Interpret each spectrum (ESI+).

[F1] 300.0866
> 15 %	147.0441 [C9H7O2+] / 163.0727
≤ 15 %	177.0884 / 207.0990 / 148.0475 / 119.0492 [C8H7O+]
Interpretation: Composition C16H14NO5+; not identified further. Confidence 1.00. Retention time: 231 s.

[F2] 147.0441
> 15 %	147.0441 [C9H7O2+ precursor] / 119.0492 [C8H7O+ (CO lost)] / 91.0543 [C7H7+ (C2O2 lost)]
≤ 15 %	118.0652 / 119.0855 / 123.9644 / 120.0524 / 105.0699 / 129.0698 / 103.0542
Interpretation: Composition C9H7O2+; not identified further. Confidence 1.00. Retention time: 231 s.

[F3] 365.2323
> 15 %	329.2111 [C21H29O3+ (2 H2O lost)] / 189.1639 [C14H21+] / 347.2215 [C21H31O4+ (H2O lost)] / 123.0441 [C7H7O2+] / 121.1012 [C9H13+] / 141.0547 [C7H9O3+] / 311.2005 [C21H27O2+ (3 H2O lost)] / 109.1013 [C8H13+] / 147.1169 [C11H15+] / 119.0856 [C9H11+]
Interpretation: Composition C21H33O5+; not identified further. Confidence 1.00. Retention time: 232 s.

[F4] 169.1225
> 15 %	133.1012 [C10H13+ (2 H2O lost)] / 109.1012 [C8H13+ (C2H4O2 lost)] / 151.1118 [C10H15O+ (H2O lost)] / 93.0699 [C7H9+ (C3H8O2 lost)] / 107.0856 [C8H11+ (C2H6O2 lost)] / 81.0699 [C6H9+ (C4H8O2 lost)] / 123.1168 [C9H15+ (CH2O2 lost)] / 105.0700 [C8H9+ (C2H8O2 lost)] / 67.0544 [C5H7+]
≤ 15 %	91.0542 [C7H7+ (C3H10O2 lost)]
Interpretation: Composition C10H17O2+; not identified further. Confidence 1.00. Retention time: 232 s.

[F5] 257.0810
> 15 %	257.0808 [C15H13O4+ precursor] / 229.0859 [C14H13O3+ (CO lost)]
≤ 15 %	211.0755 [C14H11O2+ (CH2O2 lost)] / 201.0911 [C13H13O2+ (C2O2 lost)] / 239.0702 [C15H11O3+ (H2O lost)] / 197.0598 [C13H9O2+ (C2H4O2 lost)] / 198.0676 [C13H10O2+•] / 169.0647 [C12H9O+ (C3H4O3 lost)] / 228.1019 / 225.0547 [C14H9O3+ (CH4O lost)]
Interpretation: Composition C15H13O4+; not identified further. Confidence 1.00. Retention time: 233 s.

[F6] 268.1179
> 15 %	208.0968 [C11H14NO3+ (C2H4O2 lost)] / 180.1019 [C10H14NO2+ (C3H4O3 lost)] / 162.0913 [C10H12NO+] / 222.1125 [C12H16NO3+ (CH2O2 lost)] / 163.0727 / 177.0884 / 150.0914 [C9H12NO+] / 251.0851 / 223.0904 / 108.0444 [C6H6NO+]
Interpretation: C13H18NO5+; most likely C13H17NO5 as [M+H]+. No structure assigned. Confidence 0.98. Retention time: 233 s.
Structure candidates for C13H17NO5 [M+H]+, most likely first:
  CC(=O)OCc1ccc(C=O)n1CCCCC(=O)O (in silico) 0.09
  CC(=O)OCC(=O)c1cccn1CC(C)OC(C)=O 0.03
  none of these 0.88

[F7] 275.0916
> 15 %	257.0808 [C15H13O4+ (H2O lost)] / 275.0913 [C15H15O5+ precursor] / 229.0859 [C14H13O3+ (CH2O2 lost)]
≤ 15 %	239.0702 [C15H11O3+ (2 H2O lost)] / 201.0911 [C13H13O2+ (C2H2O3 lost)] / 258.0844 / 151.0390 [C8H7O3+] / 211.0755 [C14H11O2+ (CH2O2 + H2O lost)] / 213.0911 [C14H13O2+ (CH2O3 lost)] / 198.0675
Interpretation: C15H15O5+; most likely C15H14O5 as [M+H]+. No structure assigned. Confidence 0.96. Retention time: 235 s.
Structure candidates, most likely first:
  Altenuene, COc1cc(O)c2c(c1)C1=CC(O)C(O)CC1(C)OC2=O as [M+H-H2O]+ 0.06
  (R)Semivioxanthin, COc1cc(O)c2c(O)c3c(cc2c1)CC(C)OC3=O as [M+H]+ 0.05
  COc1cc(O)c2c(c1)C1=CC(=O)CCC1(C)OC2=O as [M+H]+ (in silico) 0.03
  none of these 0.86

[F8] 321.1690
> 15 %	321.1696 [C18H25O5+ precursor] / 163.1117 [C11H15O+] / 303.1591 [C18H23O4+ (H2O lost)] / 285.1486 [C18H21O3+ (2 H2O lost)] / 181.1224 [C11H17O2+] / 267.1381 [C18H19O2+ (3 H2O lost)] / 123.0441 [C7H7O2+] / 231.0652 / 121.1012 [C9H13+] / 257.1538 [C17H21O2+ (CH2O2 + H2O lost)]
Interpretation: Level 4: C18H24O5 | [M+H]+. Retention time: 236 s.

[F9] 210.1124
> 15 %	154.0499 [C7H8NO3+ (C4H8 lost)] / 112.0393 [C5H6NO2+ (C6H10O lost)]
≤ 15 %	168.0654 [C8H10NO3+ (C3H6 lost)] / 210.1122 [C11H16NO3+ precursor] / 135.1169 [C10H15+ (CHNO3 lost)] / 109.1012 [C8H13+] / 164.1068 [C10H14NO+ (CH2O2 lost)] / 69.0700 [C5H9+] / 119.0856 [C9H11+ (C2H5NO3 lost)] / 155.0533
Interpretation: C11H16NO3+; most likely C11H15NO3 as [M+H]+. No structure assigned. Confidence 0.84. Retention time: 239 s.

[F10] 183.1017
> 15 %	183.1017 [C10H15O3+ precursor] / 139.0754 [C8H11O2+ (C2H4O lost)] / 125.0598 [C7H9O2+ (C3H6O lost)] / 167.0703 [C9H11O3+ (CH4 lost)]
≤ 15 %	123.0441 [C7H7O2+ (C3H8O lost)] / 165.0911 [C10H13O2+ (H2O lost)] / 111.0441 [C6H7O2+ (C4H8O lost)] / 166.0857 / 72.0809 / 100.0757
Interpretation: Composition C10H15O3+; not identified further. Confidence 1.00. Retention time: 240 s.

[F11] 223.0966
> 15 %	181.0859 [C10H13O3+ (C2H2O lost)] / 223.0964 [C12H15O4+ precursor] / 111.0441 [C6H7O2+]
≤ 15 %	145.0648 [C10H9O+ (C2H6O3 lost)] / 182.0894 / 163.0754 [C10H11O2+ (C2H4O2 lost)] / 153.0910 / 191.0702 / 205.0858 / 177.0911
Interpretation: Composition C12H15O4+; not identified further. Confidence 1.00. Retention time: 240 s.

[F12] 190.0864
> 15 %	190.0863 [C11H12NO2+ precursor]
≤ 15 %	134.0965 [C9H12N+ (C2O2 lost)] / 162.0913 [C10H12NO+ (CO lost)] / 144.0808 [C10H10N+ (CH2O2 lost)] / 80.0495 [C5H6N+] / 132.0808 [C9H10N+ (C2H2O2 lost)] / 118.0651 [C8H8N+ (C3H4O2 lost)] / 172.0755 [C11H10NO+ (H2O lost)] / 106.0652 [C7H8N+ (C4H4O2 lost)] / 117.0700 [C9H9+ (C2H3NO2 lost)]
Interpretation: Composition C11H12NO2+; not identified further. Confidence 0.99. Retention time: 240 s.

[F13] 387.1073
> 15 %	193.0497 [C10H9O4+] / 351.0863 [C20H15O6+ (2 H2O lost)] / 326.0783 [C18H14O6+•] / 150.0676 [C9H10O2+•] / 219.0653 [C12H11O4+] / 201.0548 [C12H9O3+] / 149.0598 [C9H9O2+] / 123.0442 [C7H7O2+] / 103.0543 [C8H7+] / 184.0758
Interpretation: Level 4: C20H18O8 | [M+H]+. Retention time: 242 s.

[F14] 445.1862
> 15 %	220.0946 / 223.0966 [C12H15O4+] / 249.0735 / 390.0714 / 181.0860 [C10H13O3+] / 219.0629 / 334.0085
≤ 15 %	123.0806 [C8H11O+] / 217.0478 / 151.0391 [C8H7O3+]
Interpretation: Composition C24H29O8+; not identified further. Confidence 0.94. Retention time: 243 s.

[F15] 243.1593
> 15 %	169.1223 [C10H17O2+ (C3H6O2 lost)] / 151.1118 [C10H15O+ (C3H8O3 lost)] / 93.0699 [C7H9+] / 225.1485 [C13H21O3+ (H2O lost)]
≤ 15 %	207.1380 [C13H19O2+ (2 H2O lost)] / 109.1012 [C8H13+] / 111.0805 [C7H11O+] / 133.1012 [C10H13+] / 123.1168 [C9H15+] / 170.1257
Interpretation: C13H23O4+; most likely C13H22O4 as [M+H]+. No structure assigned. Confidence 0.97. Retention time: 244 s.

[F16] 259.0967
> 15 %	259.0962 [C15H15O4+ precursor] / 109.0284 [C6H5O2+] / 213.0910 [C14H13O2+ (CH2O2 lost)] / 241.0859 [C15H13O3+ (H2O lost)]
≤ 15 %	177.0546 [C10H9O3+ (C5H6O lost)] / 137.0597 [C8H9O2+] / 227.0702 [C14H11O3+ (CH4O lost)] / 199.0752 [C13H11O2+ (C2H4O2 lost)] / 231.1014 [C14H15O3+ (CO lost)] / 123.0440 [C7H7O2+]
Interpretation: C15H15O4+; most likely C15H14O4 as [M+H]+. No structure assigned. Confidence 0.94. Retention time: 244 s.

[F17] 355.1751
> 15 %	173.0962 [C12H13O+] / 145.1013 [C11H13+] / 69.0336 [C4H5O+]
≤ 15 %	129.0547 [C6H9O3+] / 158.0726 [C11H10O+•] / 147.0652 [C6H11O4+] / 165.0759 [C6H13O5+] / 174.0995 / 99.0441 [C5H7O2+] / 155.0856 [C12H11+]
Interpretation: C18H27O7+; most likely C18H26O7 as [M+H]+. No structure assigned. Confidence 0.93. Retention time: 245 s.

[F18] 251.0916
> 15 %	251.0916 [C13H15O5+ precursor] / 189.0910 [C12H13O2+ (CH2O3 lost)] / 139.0390 [C7H7O3+]
≤ 15 %	205.0859 [C12H13O3+ (CH2O2 lost)] / 83.0491 [C5H7O+] / 95.0855 [C7H11+] / 163.0753 [C10H11O2+ (C3H4O3 lost)] / 190.0945 / 177.0911 [C11H13O2+ (C2H2O3 lost)] / 174.0676
Interpretation: C13H15O5+; most likely C13H14O5 as [M+H]+. No structure assigned. Confidence 0.96. Retention time: 247 s.

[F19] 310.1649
> 15 %	203.1068 [C13H15O2+] / 230.9826
≤ 15 %	212.9720 / 226.9513 / 139.0391 [C7H7O3+] / 204.1102 / 247.0966 [C14H15O4+ (C2H9NO lost)] / 137.0599 [C8H9O2+] / 219.0654 / 293.1020
Interpretation: C16H24NO5+; most likely C16H20O5 as [M+NH4]+. No structure assigned. Confidence 0.93. Retention time: 250 s.

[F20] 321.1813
> 15 %	128.1071 [C7H14NO+] / 166.0863 [C9H12NO2+] / 120.0809 [C8H10N+] / 86.0965 [C5H12N+] / 156.1020 [C8H14NO2+] / 303.0855
≤ 15 %	231.0653 / 129.1104 / 167.0899 / 95.0856 [C7H11+]
Interpretation: C17H25N2O4+; most likely C17H24N2O4 as [M+H]+. No structure assigned. Confidence 0.99. Retention time: 251 s.
Structure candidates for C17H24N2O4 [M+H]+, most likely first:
  CC(=O)NC(CC(C)C)C(=O)NC(Cc1ccccc1)C(=O)O 0.20
  CCC(C)C(NC(C)=O)C(=O)NC(Cc1ccccc1)C(=O)O (in silico) 0.16
  none of these 0.64

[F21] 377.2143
> 15 %	207.0990 [C8H11N6O+] / 177.0884 [C7H9N6+] / 163.0727 [C6H7N6+] / 283.1515 [C11H19N6O3+ (C3H10O3 lost)] / 269.1358 / 239.1251
≤ 15 %	208.1023 / 178.0925 / 253.1409 / 301.1621 [C11H21N6O4+ (C3H8O2 lost)]
Interpretation: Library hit: COCN(CO)c1nc(N(COC)COC)nc(N(COC)COC)n1; C14H28N6O6; [M+H]+. Retention time: 251 s.

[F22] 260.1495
> 15 %	183.1017 [C10H15O3+ (C2H7NO2 lost)] / 113.0234 [C5H5O3+]
≤ 15 %	213.0910 / 241.0859 / 109.0285 [C6H5O2+] / 184.1050 / 177.0549 / 165.0909 [C10H13O2+ (C2H9NO3 lost)] / 85.0284 [C4H5O2+] / 177.0908 [C11H13O2+ (CH9NO3 lost)]
Interpretation: C12H22NO5+; most likely C12H18O5 as [M+NH4]+. No structure assigned. Confidence 0.93. Retention time: 251 s.

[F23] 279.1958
> 15 %	95.0856 [C7H11+] / 165.0911 [C10H13O2+] / 123.0805 [C8H11O+] / 137.0962 [C9H13O+] / 109.1012 [C8H13+] / 121.1013 [C9H13+] / 139.0755 [C8H11O2+] / 279.1955 [C17H27O3+ precursor] / 119.0856 [C9H11+] / 107.0856 [C8H11+]
Interpretation: Composition C17H27O3+; not identified further. Confidence 1.00. Retention time: 254 s.

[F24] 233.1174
> 15 %	139.0391 [C7H7O3+ (C7H10 lost)] / 233.1172 [C14H17O3+ precursor] / 83.0492 [C5H7O+] / 205.1223 [C13H17O2+ (CO lost)]
≤ 15 %	145.1013 [C11H13+ (C3H4O3 lost)] / 173.0961 [C12H13O+ (C2H4O2 lost)] / 198.0363 / 189.0308 / 205.0863 [C12H13O3+ (C2H4 lost)] / 56.9651
Interpretation: Composition C14H17O3+; not identified further. Confidence 1.00. Retention time: 254 s.

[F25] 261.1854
> 15 %	261.1860 [C17H25O2+ precursor] / 201.1639 [C15H21+ (C2H4O2 lost)] / 107.0856 [C8H11+] / 95.0856 [C7H11+] / 109.1013 [C8H13+] / 145.1013 [C11H13+] / 183.1019 / 159.1169 [C12H15+] / 216.0180 / 243.0654
Interpretation: Composition C17H25O2+; not identified further. Confidence 0.96. Retention time: 255 s.

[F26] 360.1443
> 15 %	360.1442 [C19H22NO6+ precursor] / 257.0446 [C14H9O5+] / 275.0553 [C14H11O6+ (C5H11N lost)] / 342.1338 [C19H20NO5+ (H2O lost)] / 247.0602 [C13H11O5+] / 177.0885
≤ 15 %	226.1075 [C11H16NO4+] / 231.0654 [C13H11O4+] / 235.0602 [C12H11O5+] / 165.0887
Interpretation: C19H22NO6+; most likely C19H21NO6 as [M+H]+. No structure assigned. Confidence 0.80. Retention time: 255 s.

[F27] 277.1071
> 15 %	217.0861 [C13H13O3+ (C2H4O2 lost)]
≤ 15 %	139.0391 [C7H7O3+] / 218.0896 / 235.9880 / 226.9512 / 157.0496 [C7H9O4+] / 259.0596 / 277.1077 [C15H17O5+ precursor] / 212.9719 / 231.0655
Interpretation: C15H17O5+; most likely C15H16O5 as [M+H]+. No structure assigned. Confidence 0.90. Retention time: 255 s.

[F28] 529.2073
> 15 %	265.1072 [C14H17O5+] / 203.1068 [C13H15O2+] / 139.0391 [C7H7O3+] / 247.0966 [C14H15O4+]
≤ 15 %	266.1106 / 403.2093 / 83.0492 / 191.1067
Interpretation: Composition C28H33O10+; not identified further. Confidence 0.99. Retention time: 258 s.

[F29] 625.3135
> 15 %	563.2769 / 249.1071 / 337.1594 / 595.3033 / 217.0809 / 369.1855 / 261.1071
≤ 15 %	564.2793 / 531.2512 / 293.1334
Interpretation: No confident match or formula. Retention time: 259 s.

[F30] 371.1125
> 15 %	371.1122 [C20H19O7+ precursor] / 201.0546 [C12H9O3+]
≤ 15 %	57.0338 [C3H5O+] / 200.0468 [C12H8O3+•] / 297.0757 [C17H13O5+ (C3H6O2 lost)] / 199.0390 [C12H7O3+] / 229.0496 [C13H9O4+] / 269.0809 [C16H13O4+] / 237.0548 [C15H9O3+] / 213.0547 [C13H9O3+]
Interpretation: Composition C20H19O7+; not identified further. Confidence 0.98. Retention time: 260 s.

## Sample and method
Organism or sample type: Alternaria
Instrument: Q Exactive
Sample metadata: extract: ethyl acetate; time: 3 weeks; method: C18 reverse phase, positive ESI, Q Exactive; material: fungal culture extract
Project: Chemical and Genetic Fungal Diversity
